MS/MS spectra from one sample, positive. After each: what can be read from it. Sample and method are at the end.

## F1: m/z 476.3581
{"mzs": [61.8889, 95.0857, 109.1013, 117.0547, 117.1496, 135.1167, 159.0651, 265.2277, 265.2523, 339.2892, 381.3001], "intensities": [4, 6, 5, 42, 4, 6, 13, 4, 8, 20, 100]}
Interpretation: Ion C25H50NO7+, likely [M+NH4]+ of C25H46O7; structure open. Retention time: 25.5 min.
Annotated peaks: 381.3001: C23H41O4+ | 339.2892: C21H39O3+ | 265.2523: C18H33O+ | 159.0651: C7H11O4+ | 135.1167: C10H15+ | 117.0547: C5H9O3+ | 109.1013: C8H13+ | 95.0857: C7H11+
Candidates for C25H46O7 [M+NH4]+, with the chance of each: CCCCCCCCCCCCCCCC(CC(=O)OC(CO)COC(C)=O)OC(C)=O: 0.09 | other: 0.91

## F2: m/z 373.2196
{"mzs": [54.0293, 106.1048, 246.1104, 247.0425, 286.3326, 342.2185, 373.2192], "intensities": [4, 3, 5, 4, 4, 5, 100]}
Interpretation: No confident match or formula. Retention time: 25.6 min.

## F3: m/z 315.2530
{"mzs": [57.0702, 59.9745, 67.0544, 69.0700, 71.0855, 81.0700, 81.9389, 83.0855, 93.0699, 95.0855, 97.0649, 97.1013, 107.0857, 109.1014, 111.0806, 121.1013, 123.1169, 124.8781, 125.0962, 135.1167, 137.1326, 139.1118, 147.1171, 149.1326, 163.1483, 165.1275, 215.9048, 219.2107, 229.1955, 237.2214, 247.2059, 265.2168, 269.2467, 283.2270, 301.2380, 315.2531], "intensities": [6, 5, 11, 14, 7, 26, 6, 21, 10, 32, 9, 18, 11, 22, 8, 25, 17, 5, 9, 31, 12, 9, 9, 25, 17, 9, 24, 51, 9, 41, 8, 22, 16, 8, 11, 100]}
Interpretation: Ion C18H35O4+, likely [M+H]+ of C18H34O4; structure open. Retention time: 25.7 min.
Annotated peaks: 315.2531: C18H35O4+ (precursor) | 301.2380: C17H33O4+ | 283.2270: C17H31O3+ | 269.2467: C17H33O2+ | 265.2168: C17H29O2+ | 247.2059: C17H27O+ | 237.2214: C16H29O+ | 229.1955: C17H25+ | 219.2107: C16H27+ | 165.1275: C11H17O+ | 163.1483: C12H19+ | 149.1326: C11H17+ | 147.1171: C11H15+ | 139.1118: C9H15O+ | 137.1326: C10H17+ | 135.1167: C10H15+ | 125.0962: C8H13O+ | 123.1169: C9H15+ | 121.1013: C9H13+ | 111.0806: C7H11O+ | 109.1014: C8H13+ | 107.0857: C8H11+ | 97.1013: C7H13+ | 97.0649: C6H9O+ | 95.0855: C7H11+ | 93.0699: C7H9+ | 83.0855: C6H11+ | 81.0700: C6H9+ | 71.0855: C5H11+ | 69.0700: C5H9+ | 67.0544: C5H7+ | 57.0702: C4H9+

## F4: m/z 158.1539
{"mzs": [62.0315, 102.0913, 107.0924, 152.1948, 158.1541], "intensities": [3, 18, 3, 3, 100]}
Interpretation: Ion C9H20NO+, likely [M+H]+ of C9H19NO; structure open. Retention time: 25.8 min.
Annotated peaks: 158.1541: C9H20NO+ (precursor) | 102.0913: C5H12NO+

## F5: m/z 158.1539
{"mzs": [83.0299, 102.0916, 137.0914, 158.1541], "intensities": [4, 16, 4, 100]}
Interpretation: Ion C9H20NO+, likely [M+H]+ of C9H19NO; structure open. Retention time: 26.2 min.
Annotated peaks: 158.1541: C9H20NO+ (precursor) | 102.0916: C5H12NO+

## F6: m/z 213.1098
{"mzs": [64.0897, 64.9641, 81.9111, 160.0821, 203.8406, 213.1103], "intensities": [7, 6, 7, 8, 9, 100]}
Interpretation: No annotation. Retention time: 26.6 min.

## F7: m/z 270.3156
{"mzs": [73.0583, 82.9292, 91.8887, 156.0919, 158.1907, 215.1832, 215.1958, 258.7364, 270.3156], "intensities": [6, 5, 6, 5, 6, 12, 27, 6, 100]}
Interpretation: Not annotated. Retention time: 26.1 min.

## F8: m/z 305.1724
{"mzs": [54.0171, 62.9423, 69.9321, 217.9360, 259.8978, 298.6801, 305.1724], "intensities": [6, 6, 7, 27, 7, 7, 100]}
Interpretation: Unknown. Retention time: 25.9 min.

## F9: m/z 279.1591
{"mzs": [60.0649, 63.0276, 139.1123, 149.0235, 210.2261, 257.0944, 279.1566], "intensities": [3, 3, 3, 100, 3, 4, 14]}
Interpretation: Ion C16H23O4+, likely [M+H]+ of C16H22O4; structure open. Retention time: 26.3 min.
Annotated peaks: 279.1566: C16H23O4+ (precursor) | 149.0235: C8H5O3+
Candidates for C16H22O4 [M+H]+, with the chance of each: Dibutyl phthalate, CCCCOC(=O)c1ccccc1C(=O)OCCCC: 0.29 | Octyl hydrogen phthalate, CCCCCCCCOC(=O)c1ccccc1C(=O)O: 0.08 | Diisobutyl phthalate, CC(C)COC(=O)c1ccccc1C(=O)OCC(C)C: 0.06 | Butyl isobutyl phthalate, CCCCOC(=O)c1ccccc1C(=O)OCC(C)C: 0.03 | other: 0.54

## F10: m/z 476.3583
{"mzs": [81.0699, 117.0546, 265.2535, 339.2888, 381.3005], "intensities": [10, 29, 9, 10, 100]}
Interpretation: Ion C25H50NO7+, likely [M+NH4]+ of C25H46O7; structure open. Retention time: 25.9 min.
Annotated peaks: 381.3005: C23H41O4+ | 339.2888: C21H39O3+ | 265.2535: C18H33O+ | 117.0546: C5H9O3+ | 81.0699: C6H9+
Candidates for C25H46O7 [M+NH4]+, with the chance of each: CCCCCCCCCCCCCCCC(CC(=O)OC(CO)COC(C)=O)OC(C)=O: 0.09 | other: 0.91

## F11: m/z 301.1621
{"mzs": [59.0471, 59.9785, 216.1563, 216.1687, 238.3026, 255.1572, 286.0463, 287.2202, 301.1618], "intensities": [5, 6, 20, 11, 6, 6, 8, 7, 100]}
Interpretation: No annotation. Retention time: 25.7 min.

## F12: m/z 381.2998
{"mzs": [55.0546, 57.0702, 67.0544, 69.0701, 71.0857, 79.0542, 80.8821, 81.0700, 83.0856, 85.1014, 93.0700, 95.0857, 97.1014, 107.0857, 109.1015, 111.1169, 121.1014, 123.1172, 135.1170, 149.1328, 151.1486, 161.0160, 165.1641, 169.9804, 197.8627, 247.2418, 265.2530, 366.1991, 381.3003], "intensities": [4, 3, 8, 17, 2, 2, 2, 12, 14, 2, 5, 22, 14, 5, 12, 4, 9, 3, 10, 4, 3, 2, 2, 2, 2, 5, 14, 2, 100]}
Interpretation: Ion formula C23H41O4+; adduct and structure open. Class: Glycerolipids. Retention time: 26.2 min.
Annotated peaks: 381.3003: C23H41O4+ (precursor) | 265.2530: C18H33O+ | 247.2418: C18H31+ | 165.1641: C12H21+ | 151.1486: C11H19+ | 149.1328: C11H17+ | 135.1170: C10H15+ | 123.1172: C9H15+ | 121.1014: C9H13+ | 111.1169: C8H15+ | 109.1015: C8H13+ | 107.0857: C8H11+ | 97.1014: C7H13+ | 95.0857: C7H11+ | 93.0700: C7H9+ | 85.1014: C6H13+ | 83.0856: C6H11+ | 81.0700: C6H9+ | 79.0542: C6H7+ | 71.0857: C5H11+ | 69.0701: C5H9+ | 67.0544: C5H7+ | 57.0702: C4H9+ | 55.0546: C4H7+

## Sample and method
Source given for the study: environmental samples
Study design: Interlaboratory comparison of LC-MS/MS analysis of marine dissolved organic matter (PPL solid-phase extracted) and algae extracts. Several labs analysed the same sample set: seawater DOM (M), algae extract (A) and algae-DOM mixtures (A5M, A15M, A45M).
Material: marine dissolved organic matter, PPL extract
Method: laboratory 24
Extract: PPL solid-phase extraction
Data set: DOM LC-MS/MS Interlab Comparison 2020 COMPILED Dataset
